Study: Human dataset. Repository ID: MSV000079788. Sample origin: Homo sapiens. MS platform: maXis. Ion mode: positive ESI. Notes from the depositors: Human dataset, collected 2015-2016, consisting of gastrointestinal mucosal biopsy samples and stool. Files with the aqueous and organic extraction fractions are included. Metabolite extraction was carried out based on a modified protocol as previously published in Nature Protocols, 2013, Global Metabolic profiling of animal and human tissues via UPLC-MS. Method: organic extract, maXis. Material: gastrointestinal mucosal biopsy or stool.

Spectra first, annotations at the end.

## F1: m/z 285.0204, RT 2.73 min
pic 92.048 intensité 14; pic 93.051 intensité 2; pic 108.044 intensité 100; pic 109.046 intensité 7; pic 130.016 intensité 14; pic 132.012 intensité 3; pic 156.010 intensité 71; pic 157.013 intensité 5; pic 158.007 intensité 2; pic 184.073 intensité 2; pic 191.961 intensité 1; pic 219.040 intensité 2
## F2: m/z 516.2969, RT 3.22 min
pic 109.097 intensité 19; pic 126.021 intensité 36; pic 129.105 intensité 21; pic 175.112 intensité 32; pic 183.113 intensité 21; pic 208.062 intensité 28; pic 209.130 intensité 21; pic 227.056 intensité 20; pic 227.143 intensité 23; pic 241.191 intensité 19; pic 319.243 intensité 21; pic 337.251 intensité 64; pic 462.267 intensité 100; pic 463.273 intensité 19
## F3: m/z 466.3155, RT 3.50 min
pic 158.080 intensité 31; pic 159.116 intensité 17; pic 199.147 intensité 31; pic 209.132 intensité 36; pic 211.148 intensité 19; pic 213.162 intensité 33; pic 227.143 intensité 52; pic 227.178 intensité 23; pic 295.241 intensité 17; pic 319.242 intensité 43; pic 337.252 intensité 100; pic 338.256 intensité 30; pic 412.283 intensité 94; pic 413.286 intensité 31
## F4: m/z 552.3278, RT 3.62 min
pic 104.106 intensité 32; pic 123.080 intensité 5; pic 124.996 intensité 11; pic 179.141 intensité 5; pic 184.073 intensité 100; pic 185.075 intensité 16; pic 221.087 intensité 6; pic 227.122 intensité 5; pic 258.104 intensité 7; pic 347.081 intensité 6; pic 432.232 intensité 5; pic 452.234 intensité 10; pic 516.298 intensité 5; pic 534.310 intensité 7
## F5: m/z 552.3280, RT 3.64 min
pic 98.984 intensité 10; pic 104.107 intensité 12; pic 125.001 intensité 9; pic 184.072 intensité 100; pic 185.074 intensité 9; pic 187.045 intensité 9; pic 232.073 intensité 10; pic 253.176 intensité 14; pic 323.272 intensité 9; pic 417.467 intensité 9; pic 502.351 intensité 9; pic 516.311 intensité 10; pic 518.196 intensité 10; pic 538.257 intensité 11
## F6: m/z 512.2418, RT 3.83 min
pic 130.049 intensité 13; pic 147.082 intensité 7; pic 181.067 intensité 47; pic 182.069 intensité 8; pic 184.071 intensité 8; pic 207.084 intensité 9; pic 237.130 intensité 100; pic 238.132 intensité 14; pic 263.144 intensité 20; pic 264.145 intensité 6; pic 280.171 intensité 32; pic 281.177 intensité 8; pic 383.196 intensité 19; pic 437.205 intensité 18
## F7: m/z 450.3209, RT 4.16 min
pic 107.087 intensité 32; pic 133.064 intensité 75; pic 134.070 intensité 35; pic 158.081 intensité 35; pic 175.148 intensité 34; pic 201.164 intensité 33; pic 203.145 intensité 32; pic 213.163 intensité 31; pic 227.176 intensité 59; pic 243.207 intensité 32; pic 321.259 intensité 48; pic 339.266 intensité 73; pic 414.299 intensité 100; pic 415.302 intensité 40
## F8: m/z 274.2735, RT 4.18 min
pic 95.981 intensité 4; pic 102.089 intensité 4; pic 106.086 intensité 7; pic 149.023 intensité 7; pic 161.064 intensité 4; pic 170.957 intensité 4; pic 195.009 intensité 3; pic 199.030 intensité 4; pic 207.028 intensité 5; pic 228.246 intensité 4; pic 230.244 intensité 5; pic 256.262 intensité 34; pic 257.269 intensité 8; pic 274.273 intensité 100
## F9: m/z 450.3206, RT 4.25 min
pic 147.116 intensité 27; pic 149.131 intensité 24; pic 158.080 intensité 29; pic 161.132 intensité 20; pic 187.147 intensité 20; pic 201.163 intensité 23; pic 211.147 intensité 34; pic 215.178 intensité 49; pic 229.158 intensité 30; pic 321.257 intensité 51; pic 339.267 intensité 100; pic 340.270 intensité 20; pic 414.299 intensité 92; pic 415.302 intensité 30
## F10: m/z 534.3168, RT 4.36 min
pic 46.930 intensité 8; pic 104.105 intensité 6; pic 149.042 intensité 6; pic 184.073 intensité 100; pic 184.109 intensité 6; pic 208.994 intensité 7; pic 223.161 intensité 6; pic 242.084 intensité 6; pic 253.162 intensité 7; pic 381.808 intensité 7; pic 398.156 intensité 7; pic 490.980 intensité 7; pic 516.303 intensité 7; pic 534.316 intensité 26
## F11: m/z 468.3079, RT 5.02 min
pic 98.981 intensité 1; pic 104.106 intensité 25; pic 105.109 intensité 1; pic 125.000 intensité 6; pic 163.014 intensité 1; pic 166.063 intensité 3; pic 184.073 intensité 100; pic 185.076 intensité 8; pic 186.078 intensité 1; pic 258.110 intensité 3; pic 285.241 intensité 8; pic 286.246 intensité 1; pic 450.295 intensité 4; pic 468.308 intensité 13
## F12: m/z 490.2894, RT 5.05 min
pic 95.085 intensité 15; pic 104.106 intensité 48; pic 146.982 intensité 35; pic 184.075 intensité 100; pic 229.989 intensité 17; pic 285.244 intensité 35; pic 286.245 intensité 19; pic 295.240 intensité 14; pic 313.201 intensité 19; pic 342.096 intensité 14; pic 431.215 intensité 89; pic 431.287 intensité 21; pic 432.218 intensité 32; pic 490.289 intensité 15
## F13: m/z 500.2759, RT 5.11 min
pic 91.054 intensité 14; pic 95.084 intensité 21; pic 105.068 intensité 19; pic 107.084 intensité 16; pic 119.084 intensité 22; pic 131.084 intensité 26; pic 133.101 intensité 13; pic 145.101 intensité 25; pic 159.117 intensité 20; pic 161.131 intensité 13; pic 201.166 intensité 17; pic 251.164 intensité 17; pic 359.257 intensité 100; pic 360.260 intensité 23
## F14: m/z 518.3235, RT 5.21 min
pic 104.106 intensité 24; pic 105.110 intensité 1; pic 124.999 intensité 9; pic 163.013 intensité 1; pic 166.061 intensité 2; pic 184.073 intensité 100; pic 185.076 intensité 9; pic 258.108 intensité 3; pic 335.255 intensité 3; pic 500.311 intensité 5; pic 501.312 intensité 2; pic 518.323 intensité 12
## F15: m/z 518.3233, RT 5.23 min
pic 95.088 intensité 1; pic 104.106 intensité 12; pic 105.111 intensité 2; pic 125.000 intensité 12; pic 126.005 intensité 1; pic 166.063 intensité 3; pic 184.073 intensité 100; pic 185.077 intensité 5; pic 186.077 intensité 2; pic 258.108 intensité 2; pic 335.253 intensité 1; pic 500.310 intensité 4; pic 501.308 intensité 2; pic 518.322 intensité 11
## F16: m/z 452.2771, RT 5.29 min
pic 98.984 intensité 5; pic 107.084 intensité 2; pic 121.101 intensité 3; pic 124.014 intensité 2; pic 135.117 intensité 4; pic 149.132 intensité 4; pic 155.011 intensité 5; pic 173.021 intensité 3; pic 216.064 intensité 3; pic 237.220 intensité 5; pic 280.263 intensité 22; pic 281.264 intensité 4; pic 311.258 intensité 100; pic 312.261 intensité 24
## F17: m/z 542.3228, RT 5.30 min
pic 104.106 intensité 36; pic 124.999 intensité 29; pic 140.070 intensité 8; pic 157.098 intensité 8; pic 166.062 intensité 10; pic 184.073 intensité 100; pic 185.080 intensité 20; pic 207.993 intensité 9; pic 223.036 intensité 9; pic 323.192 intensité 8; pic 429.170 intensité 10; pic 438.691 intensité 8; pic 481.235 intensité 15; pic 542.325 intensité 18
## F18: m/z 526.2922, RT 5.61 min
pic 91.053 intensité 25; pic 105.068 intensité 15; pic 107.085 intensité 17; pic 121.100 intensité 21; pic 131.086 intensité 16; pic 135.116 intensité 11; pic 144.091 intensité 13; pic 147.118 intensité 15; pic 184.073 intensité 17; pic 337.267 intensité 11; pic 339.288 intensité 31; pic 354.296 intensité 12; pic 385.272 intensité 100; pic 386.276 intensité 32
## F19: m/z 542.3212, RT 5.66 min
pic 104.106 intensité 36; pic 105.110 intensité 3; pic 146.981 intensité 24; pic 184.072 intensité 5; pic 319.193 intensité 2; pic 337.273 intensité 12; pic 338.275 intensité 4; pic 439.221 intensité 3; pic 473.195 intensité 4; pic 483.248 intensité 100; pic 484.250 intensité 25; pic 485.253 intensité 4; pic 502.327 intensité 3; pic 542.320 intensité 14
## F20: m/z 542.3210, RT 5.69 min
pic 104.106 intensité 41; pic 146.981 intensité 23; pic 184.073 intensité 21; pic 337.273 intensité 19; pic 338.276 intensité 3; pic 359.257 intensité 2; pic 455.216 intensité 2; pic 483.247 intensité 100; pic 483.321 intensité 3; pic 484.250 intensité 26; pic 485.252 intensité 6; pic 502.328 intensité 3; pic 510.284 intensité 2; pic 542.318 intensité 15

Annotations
F1 (285.0204): Sulfachloropyridazine, Nc1ccc(S(=O)(=O)Nc2ccc(Cl)nn2)cc1 or a close isomer (C10H9ClN4O2S, [M+H]+). Class: Benzene and substituted derivatives.
Chance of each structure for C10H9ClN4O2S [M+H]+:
Sulfachloropyridazine, Nc1ccc(S(=O)(=O)Nc2ccc(Cl)nn2)cc1 0.45
Sulfaclozine, Nc1ccc(S(=O)(=O)Nc2cncc(Cl)n2)cc1 0.04
other 0.51
Peaks:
156.010 = C6H6NO2S+ (C4H4ClN3 lost)
130.016 = C4H5ClN3+ (C6H5NO2S lost)
108.044 = C6H6NO+ (C4H4ClN3OS lost)
92.048 = C6H6N+ (C4H4ClN3O2S lost)
F2 (516.2969): Taurocholic acid, CC(CCC(=O)NCCS(=O)(=O)O)C1CCC2C3C(O)CC4CC(O)CCC4(C)C3CC(O)C12C or a close isomer (C26H45NO7S, [M+H]+). Class: Steroids and steroid derivatives. (p = 0.93).
Chance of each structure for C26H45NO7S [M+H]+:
Taurocholic acid, CC(CCC(=O)NCCS(=O)(=O)O)C1CCC2C3C(O)CC4CC(O)CCC4(C)C3CC(O)C12C 0.20
CC(CCC(=O)NCCS(=O)(=O)O)C1CCC2C3(O)CCC4CC(O)CCC4(C)C3CC(O)C12C 0.09
taurohyocholic acid, CC(CCC(=O)NCCS(=O)(=O)O)C1CCC2C3C(O)C(O)C4CC(O)CCC4(C)C3CCC12C 0.04
other 0.67
Peaks:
462.267 = C26H40NO4S+ (3 H2O lost)
337.251 = C24H33O+ (C2H13NO6S lost)
319.243 = C21H35S+ (C5H11NO7 lost)
227.143 = C16H19O+
209.130 = C16H17+
208.062 = C7H14NO4S+
175.112 = C12H15O+
126.021 = C2H8NO3S+
F3 (466.3155): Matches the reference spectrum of glycocholic acid. Formula C26H43NO6, ion [M+H]+, structure CC(CCC(=O)NCC(=O)O)C1CCC2C3C(O)CC4CC(O)CCC4(C)C3CC(O)C12C. Compound class: Steroids and steroid derivatives.
Peaks:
412.283 = C26H38NO3+ (3 H2O lost)
337.252 = C24H33O+ (C2H11NO5 lost)
319.242 = C24H31+ (C2H13NO6 lost)
227.178 = C17H23+
227.143 = C16H19O+
213.162 = C16H21+
211.148 = C16H19+
209.132 = C16H17+
199.147 = C15H19+
159.116 = C12H15+
158.080 = C7H12NO3+ (*C(C)CCC(=O)NCC(=O)O)
F4 (552.3278): Composition C26H51NO9P+; not identified further. (p = 0.99).
Peaks:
432.232 = C17H39NO9P+ (C9H12 lost)
179.141 = C12H19O+
123.080 = C8H11O+
104.106 = C5H14NO+
F5 (552.3280): Composition C26H51NO9P+; not identified further.
Peaks:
323.272 = C24H35+
104.107 = C5H14NO+
98.984 = H4O4P+
F6 (512.2418): C24H38N3O7S+; most likely C24H37N3O7S as [M+H]+. No structure assigned. Class: Carboxylic acids and derivatives. (p = 0.95).
Chance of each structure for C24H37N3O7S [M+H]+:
CC(C)(C)c1cc(SCC(NC(=O)CCC(N)C(=O)O)C(=O)NCC(=O)O)cc(C(C)(C)C)c1O (in silico) 0.23
other 0.77
Peaks:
437.205 = C22H33N2O5S+ (C2H5NO2 lost)
280.171 = C16H26NOS+
263.144 = C16H23OS+
237.130 = C14H21OS+
181.067 = C10H13OS+
130.049 = C5H8NO3+
F7 (450.3209): Glycoursodeoxycholic acid, CC(CCC(=O)NCC(=O)O)C1CCC2C3C(O)CC4CC(O)CCC4(C)C3CCC12C or a close isomer (C26H43NO5, [M+H]+). Class: Steroids and steroid derivatives.
Chance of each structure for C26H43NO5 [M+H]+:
glycodeoxycholic acid, CC(CCC(=O)NCC(=O)O)C1CCC2C3CCC4CC(O)CCC4(C)C3CC(O)C12C 0.30
Glycoursodeoxycholic acid, CC(CCC(=O)NCC(=O)O)C1CCC2C3C(O)CC4CC(O)CCC4(C)C3CCC12C 0.08
Glycohyodeoxycholic acid, CC(CCC(=O)NCC(=O)O)C1CCC2C3CC(O)C4CC(O)CCC4(C)C3CCC12C 0.05
other 0.57
Peaks:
414.299 = C26H40NO3+ (2 H2O lost)
339.266 = C24H35O+ (C2H9NO4 lost)
213.163 = C16H21+
201.164 = C15H21+
175.148 = C13H19+
158.081 = C7H12NO3+
133.064 = C9H9O+
F8 (274.2735): Composition C16H36NO2+; not identified further.
Chance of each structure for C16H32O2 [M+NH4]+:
Palmitic acid, CCCCCCCCCCCCCCCC(=O)O 0.28
Methyl pentadecanoate, CCCCCCCCCCCCCCC(=O)OC 0.03
other 0.69
Peaks:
274.273 = precursor
256.262 = C16H34NO+ (H2O lost)
106.086 = C4H12NO2+ (C12H24 lost)
F9 (450.3206): Glycoursodeoxycholic acid, CC(CCC(=O)NCC(=O)O)C1CCC2C3C(O)CC4CC(O)CCC4(C)C3CCC12C or a close isomer (C26H43NO5, [M+H]+). Class: Steroids and steroid derivatives.
Chance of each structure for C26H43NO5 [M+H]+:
Glycoursodeoxycholic acid, CC(CCC(=O)NCC(=O)O)C1CCC2C3C(O)CC4CC(O)CCC4(C)C3CCC12C 0.41
glycodeoxycholic acid, CC(CCC(=O)NCC(=O)O)C1CCC2C3CCC4CC(O)CCC4(C)C3CC(O)C12C 0.03
other 0.56
Peaks:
414.299 = C26H40NO3+ (2 H2O lost)
339.267 = C24H35O+ (C2H9NO4 lost)
321.257 = C24H33+ (C2H11NO5 lost)
229.158 = C16H21O+
215.178 = C16H23+
211.147 = C16H19+
201.163 = C15H21+
187.147 = C14H19+
161.132 = C12H17+
158.080 = C7H12NO3+
149.131 = C11H17+
147.116 = C11H15+
F10 (534.3168): Composition C26H49NO8P+; not identified further. Class: Glycerophospholipids. (p = 0.91).
Peaks:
534.316 = precursor
516.303 = C26H47NO7P+ (H2O lost)
184.109 = C6H19NO3P+
F11 (468.3079): Fragments are those of a lysophosphatidylcholine. Mass fits LPC 14:0, C22H46NO7P, as [M+H]+.
Peaks:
468.308 = precursor
450.295 = C22H45NO6P+ (H2O lost)
285.241 = C17H33O3+ (C5H14NO4P lost)
125.000 = C2H6O4P+
104.106 = C5H14NO+
F12 (490.2894): Composition C22H46NNaO7P+; not identified further. Class: Glycerophospholipids. (p = 1.00).
Peaks:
490.289 = precursor
431.287 = C21H45NaO5P+ (CHNO2 lost)
431.215 = C19H37NaO7P+ (C3H9N lost)
104.106 = C5H14NO+
95.085 = C7H11+
F13 (500.2759): Level 3: LPE 20:5 | C25H42NO7P | [M+H]+.
Peaks:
359.257 = C23H35O3+ (C2H8NO4P lost)
251.164 = C15H23O3+
161.131 = C12H17+
159.117 = C12H15+
145.101 = C11H13+
133.101 = C10H13+
131.084 = C10H11+
119.084 = C9H11+
107.084 = C8H11+
105.068 = C8H9+
91.054 = C7H7+
F14 (518.3235): lysophosphatidylcholine; LPC 18:3; C26H48NO7P; [M+H]+.
Peaks:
518.323 = precursor
500.311 = C26H47NO6P+ (H2O lost)
124.999 = C2H6O4P+
104.106 = C5H14NO+
F15 (518.3233): [M+H]+ of LPC 18:3, C26H48NO7P (rule-based lipid annotation).
Peaks:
518.322 = precursor
500.310 = C26H47NO6P+ (H2O lost)
125.000 = C2H6O4P+
104.106 = C5H14NO+
F16 (452.2771): Fragments are those of a lysophosphatidylethanolamine. Mass fits LPE 16:1, C21H42NO7P, as [M+H]+.
Peaks:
311.258 = C19H35O3+ (C2H8NO4P lost)
280.263 = C18H34NO+ (C3H9O6P lost)
237.220 = C16H29O+
149.132 = C11H17+
98.984 = H4O4P+
F17 (542.3228): [M+H]+ of LPC 20:5, C28H48NO7P (rule-based lipid annotation). Double-bond position and branching are not determined.
Peaks:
542.325 = precursor
185.080 = C9H13O4+
166.062 = C5H13NO3P+
140.070 = C7H10NO2+
124.999 = C2H6O4P+
104.106 = C5H14NO+
F18 (526.2922): Composition C27H45NO7P+; not identified further. Class: Glycerophospholipids.
Peaks:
385.272 = C25H37O3+ (C2H8NO4P lost)
354.296 = C21H40NO3+ (C6H5O4P lost)
339.288 = C21H39O3+ (C6H6NO4P lost)
135.116 = C10H15+
131.086 = C10H11+
121.100 = C9H13+
107.085 = C8H11+
91.053 = C7H7+
F19 (542.3212): C26H50NNaO7P+; most likely C26H50NO7P as [M+Na]+. No structure assigned. Class: Glycerophospholipids. (p = 0.99).
Peaks:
483.248 = C23H41NaO7P+ (C3H9N lost)
337.273 = C21H37O3+
146.981 = C2H5NaO4P+
104.106 = C5H14NO+
F20 (542.3210): Composition C26H50NNaO7P+; not identified further. Class: Glycerophospholipids. (p = 0.99).
Peaks:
542.318 = precursor
483.247 = C23H41NaO7P+ (C3H9N lost)
337.273 = C21H37O3+
146.981 = C2H5NaO4P+
104.106 = C5H14NO+
